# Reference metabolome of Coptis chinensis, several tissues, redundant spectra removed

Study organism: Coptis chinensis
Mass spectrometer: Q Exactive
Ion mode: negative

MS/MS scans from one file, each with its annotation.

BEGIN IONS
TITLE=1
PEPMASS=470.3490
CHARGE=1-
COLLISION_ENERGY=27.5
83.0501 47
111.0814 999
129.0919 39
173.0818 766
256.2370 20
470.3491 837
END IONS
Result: Precursor ion composition C26H48NO6-; no structure assigned.
Peaks: m/z 470.3491 C26H48NO6- precursor; m/z 173.0818 C8H13O4-; m/z 111.0814 C7H11O-; m/z 83.0501 C5H7O-

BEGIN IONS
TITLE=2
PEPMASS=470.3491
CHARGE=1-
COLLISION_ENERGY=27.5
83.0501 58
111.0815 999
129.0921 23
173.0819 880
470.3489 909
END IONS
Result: Formula only (level 4): ion C26H48NO6-; adduct uncertain.
Peaks: m/z 470.3489 C26H48NO6- precursor; m/z 173.0819 C8H13O4-; m/z 111.0815 C7H11O-; m/z 83.0501 C5H7O-

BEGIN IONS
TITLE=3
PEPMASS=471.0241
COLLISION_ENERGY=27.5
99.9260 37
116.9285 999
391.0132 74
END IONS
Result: Unknown.

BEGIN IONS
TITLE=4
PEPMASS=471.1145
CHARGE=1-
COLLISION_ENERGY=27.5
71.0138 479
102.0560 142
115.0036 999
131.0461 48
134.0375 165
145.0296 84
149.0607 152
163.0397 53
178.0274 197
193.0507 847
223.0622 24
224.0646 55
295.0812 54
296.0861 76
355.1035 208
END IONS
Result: Composition C20H23O13-; not identified further.
Peaks: m/z 355.1035 C16H19O9-; m/z 193.0507 C10H9O4-; m/z 178.0274 C9H6O4-•; m/z 163.0397 C9H7O3-; m/z 149.0607 C9H9O2-; m/z 145.0296 C9H5O2-; m/z 134.0375 C8H6O2-•; m/z 115.0036 C4H3O4-; m/z 71.0138 C3H3O2-

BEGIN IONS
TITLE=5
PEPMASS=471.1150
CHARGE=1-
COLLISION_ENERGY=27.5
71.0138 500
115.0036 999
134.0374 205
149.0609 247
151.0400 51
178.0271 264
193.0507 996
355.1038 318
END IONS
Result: C20H23O13-; most likely C20H24O13 as [M-H]-. No structure assigned.
Possible structures for C20H24O13 [M-H]- (probability): COc1cc(C=CC(=O)OC(CC(=O)O)C(=O)O)ccc1OC1OC(CO)C(O)C(O)C1O (in silico), p=0.13; not listed, p=0.87
Peaks: m/z 355.1038 C16H19O9-; m/z 193.0507 C10H9O4-; m/z 178.0271 C9H6O4-•; m/z 151.0400 C8H7O3-; m/z 149.0609 C9H9O2-; m/z 134.0374 C8H6O2-•; m/z 115.0036 C4H3O4-; m/z 71.0138 C3H3O2-

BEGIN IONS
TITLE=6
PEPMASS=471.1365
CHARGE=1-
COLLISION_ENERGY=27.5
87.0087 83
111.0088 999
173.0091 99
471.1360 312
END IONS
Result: Composition C17H27O15-; not identified further.
Peaks: m/z 471.1360 C17H27O15- precursor; m/z 173.0091 C6H5O6-; m/z 111.0088 C5H3O3-; m/z 87.0087 C3H3O3-

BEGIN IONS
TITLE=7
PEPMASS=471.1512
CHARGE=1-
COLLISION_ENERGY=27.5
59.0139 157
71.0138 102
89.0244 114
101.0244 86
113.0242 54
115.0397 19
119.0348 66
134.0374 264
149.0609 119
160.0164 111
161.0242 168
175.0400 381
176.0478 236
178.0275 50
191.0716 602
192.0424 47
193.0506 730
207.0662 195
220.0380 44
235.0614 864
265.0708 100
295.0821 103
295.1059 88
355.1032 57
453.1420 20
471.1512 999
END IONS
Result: C21H27O12-; most likely C21H28O12 as [M-H]-. No structure assigned.
Peaks: m/z 471.1512 C21H27O12- precursor; m/z 355.1032 C16H19O9-; m/z 295.0821 C14H15O7-; m/z 235.0614 C12H11O5-; m/z 207.0662 C11H11O4-; m/z 193.0506 C10H9O4-; m/z 191.0716 C11H11O3-; m/z 176.0478 C10H8O3-•; m/z 175.0400 C10H7O3-; m/z 161.0242 C9H5O3-; m/z 149.0609 C9H9O2-; m/z 134.0374 C8H6O2-•; m/z 119.0348 C4H7O4-; m/z 113.0242 C5H5O3-; m/z 101.0244 C4H5O3-; m/z 89.0244 C3H5O3-; m/z 71.0138 C3H3O2-; m/z 59.0139 C2H3O2-

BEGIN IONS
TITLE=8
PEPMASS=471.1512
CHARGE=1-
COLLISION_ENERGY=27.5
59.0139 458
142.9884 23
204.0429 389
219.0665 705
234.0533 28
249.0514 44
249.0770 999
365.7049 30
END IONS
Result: Composition C21H27O12-; not identified further.
Peaks: m/z 249.0770 C13H13O5-; m/z 219.0665 C12H11O4-; m/z 204.0429 C11H8O4-•; m/z 59.0139 C2H3O2-

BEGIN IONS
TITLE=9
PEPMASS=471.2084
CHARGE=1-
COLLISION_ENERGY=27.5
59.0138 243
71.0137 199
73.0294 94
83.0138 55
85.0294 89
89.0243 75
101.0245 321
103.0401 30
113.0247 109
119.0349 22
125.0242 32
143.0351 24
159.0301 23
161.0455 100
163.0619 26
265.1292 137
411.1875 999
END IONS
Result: Composition C19H35O13-; not identified further.
Peaks: m/z 411.1875 C17H31O11-; m/z 265.1292 C11H21O7-; m/z 161.0455 C6H9O5-; m/z 113.0247 C5H5O3-; m/z 101.0245 C4H5O3-; m/z 89.0243 C3H5O3-; m/z 85.0294 C4H5O2-; m/z 83.0138 C4H3O2-; m/z 73.0294 C3H5O2-; m/z 71.0137 C3H3O2-; m/z 59.0138 C2H3O2-

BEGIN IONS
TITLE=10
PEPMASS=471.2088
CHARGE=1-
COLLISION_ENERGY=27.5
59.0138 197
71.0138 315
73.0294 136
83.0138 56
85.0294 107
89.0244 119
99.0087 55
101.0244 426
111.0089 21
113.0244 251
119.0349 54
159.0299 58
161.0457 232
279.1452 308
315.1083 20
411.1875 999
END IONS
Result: Composition C19H35O13-; not identified further.
Peaks: m/z 411.1875 C17H31O11-; m/z 279.1452 C12H23O7-; m/z 161.0457 C6H9O5-; m/z 159.0299 C6H7O5-; m/z 119.0349 C4H7O4-; m/z 113.0244 C5H5O3-; m/z 101.0244 C4H5O3-; m/z 99.0087 C4H3O3-; m/z 89.0244 C3H5O3-; m/z 85.0294 C4H5O2-; m/z 83.0138 C4H3O2-; m/z 73.0294 C3H5O2-; m/z 71.0138 C3H3O2-; m/z 59.0138 C2H3O2-

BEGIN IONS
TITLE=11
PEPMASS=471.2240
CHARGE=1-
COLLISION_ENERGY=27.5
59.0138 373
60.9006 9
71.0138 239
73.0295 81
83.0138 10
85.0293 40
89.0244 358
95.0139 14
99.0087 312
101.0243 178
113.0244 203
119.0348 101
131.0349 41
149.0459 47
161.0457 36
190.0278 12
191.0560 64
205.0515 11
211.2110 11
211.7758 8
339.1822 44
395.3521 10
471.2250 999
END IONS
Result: C23H35O10-; most likely C23H36O10 as [M-H]-. No structure assigned.
Peaks: m/z 471.2250 C23H35O10- precursor; m/z 339.1822 C18H27O6-; m/z 191.0560 C7H11O6-; m/z 161.0457 C6H9O5-; m/z 149.0459 C5H9O5-; m/z 131.0349 C5H7O4-; m/z 119.0348 C4H7O4-; m/z 113.0244 C5H5O3-; m/z 101.0243 C4H5O3-; m/z 99.0087 C4H3O3-; m/z 89.0244 C3H5O3-; m/z 85.0293 C4H5O2-; m/z 73.0295 C3H5O2-; m/z 71.0138 C3H3O2-; m/z 59.0138 C2H3O2-

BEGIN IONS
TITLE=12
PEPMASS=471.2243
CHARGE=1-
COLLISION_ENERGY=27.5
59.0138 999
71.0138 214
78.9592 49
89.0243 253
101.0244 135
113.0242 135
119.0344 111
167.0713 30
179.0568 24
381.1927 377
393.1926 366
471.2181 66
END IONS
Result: Composition C23H35O10-; not identified further.
Peaks: m/z 393.1926 C21H29O7-; m/z 381.1927 C20H29O7-; m/z 119.0344 C4H7O4-; m/z 113.0242 C5H5O3-; m/z 101.0244 C4H5O3-; m/z 89.0243 C3H5O3-; m/z 71.0138 C3H3O2-; m/z 59.0138 C2H3O2-

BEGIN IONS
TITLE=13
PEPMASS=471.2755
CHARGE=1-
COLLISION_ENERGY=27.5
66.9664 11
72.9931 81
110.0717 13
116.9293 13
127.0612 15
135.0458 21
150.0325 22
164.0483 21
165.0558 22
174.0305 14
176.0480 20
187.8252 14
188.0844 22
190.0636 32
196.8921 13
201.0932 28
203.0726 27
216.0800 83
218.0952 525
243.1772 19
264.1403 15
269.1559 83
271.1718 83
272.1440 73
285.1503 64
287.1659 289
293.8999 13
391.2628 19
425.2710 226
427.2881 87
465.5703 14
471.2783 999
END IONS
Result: Composition C28H39O6-; not identified further.
Peaks: m/z 471.2783 C28H39O6- precursor; m/z 425.2710 C27H37O4-; m/z 287.1659 C18H23O3-; m/z 285.1503 C18H21O3-; m/z 269.1559 C18H21O2-; m/z 218.0952 C13H14O3-•; m/z 216.0800 C13H12O3-•; m/z 201.0932 C13H13O2-; m/z 165.0558 C9H9O3-; m/z 72.9931 C2HO3-

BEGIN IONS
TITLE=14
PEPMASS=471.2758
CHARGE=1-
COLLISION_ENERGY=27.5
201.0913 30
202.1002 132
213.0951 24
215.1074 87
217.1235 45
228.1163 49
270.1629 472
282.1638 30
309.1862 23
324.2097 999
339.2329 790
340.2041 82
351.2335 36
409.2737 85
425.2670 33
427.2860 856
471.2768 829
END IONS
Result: Best ion formula, uncertain: C28H39O6-.
Peaks: m/z 471.2768 C28H39O6- precursor; m/z 427.2860 C27H39O4-; m/z 409.2737 C27H37O3-; m/z 339.2329 C23H31O2-; m/z 324.2097 C22H28O2-•; m/z 270.1629 C18H22O2-•; m/z 217.1235 C14H17O2-; m/z 215.1074 C14H15O2-; m/z 202.1002 C13H14O2-•

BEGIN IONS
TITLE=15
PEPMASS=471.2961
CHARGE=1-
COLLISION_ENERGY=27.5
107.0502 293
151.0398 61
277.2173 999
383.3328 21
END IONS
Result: Best ion formula, uncertain: C25H43O8-.
Peaks: m/z 277.2173 C18H29O2-; m/z 151.0398 C8H7O3-; m/z 107.0502 C7H7O-

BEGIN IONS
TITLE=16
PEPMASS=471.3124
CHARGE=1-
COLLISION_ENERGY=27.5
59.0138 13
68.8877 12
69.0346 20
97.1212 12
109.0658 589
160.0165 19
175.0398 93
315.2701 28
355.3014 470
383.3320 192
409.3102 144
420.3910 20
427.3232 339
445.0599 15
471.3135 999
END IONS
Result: C29H43O5-; most likely C29H44O5 as [M-H]-. No structure assigned.
Peaks: m/z 471.3135 C29H43O5- precursor; m/z 427.3232 C28H43O3-; m/z 409.3102 C28H41O2-; m/z 383.3320 C27H43O-; m/z 355.3014 C25H39O-; m/z 315.2701 C22H35O-; m/z 175.0398 C10H7O3-; m/z 109.0658 C7H9O-

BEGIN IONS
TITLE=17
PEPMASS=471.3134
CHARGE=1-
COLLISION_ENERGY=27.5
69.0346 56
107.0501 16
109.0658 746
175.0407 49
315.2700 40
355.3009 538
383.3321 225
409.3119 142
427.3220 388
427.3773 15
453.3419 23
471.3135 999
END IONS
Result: C29H43O5-; most likely C29H44O5 as [M-H]-. No structure assigned.
Peaks: m/z 471.3135 C29H43O5- precursor; m/z 427.3220 C28H43O3-; m/z 409.3119 C28H41O2-; m/z 383.3321 C27H43O-; m/z 355.3009 C25H39O-; m/z 315.2700 C22H35O-; m/z 175.0407 C10H7O3-; m/z 109.0658 C7H9O-; m/z 69.0346 C4H5O-

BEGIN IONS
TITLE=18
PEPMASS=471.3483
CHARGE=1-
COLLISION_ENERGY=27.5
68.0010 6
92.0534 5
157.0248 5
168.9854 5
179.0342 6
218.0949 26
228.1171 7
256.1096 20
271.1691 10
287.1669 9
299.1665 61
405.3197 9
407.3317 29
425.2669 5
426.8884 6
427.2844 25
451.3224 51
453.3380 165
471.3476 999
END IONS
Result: Composition C30H47O4-; not identified further. Likely class: Prenol lipids.
Peaks: m/z 471.3476 C30H47O4- precursor; m/z 453.3380 C30H45O3-; m/z 427.2844 C27H39O4-; m/z 407.3317 C29H43O-; m/z 299.1665 C19H23O3-; m/z 256.1096 C16H16O3-•; m/z 218.0949 C13H14O3-•
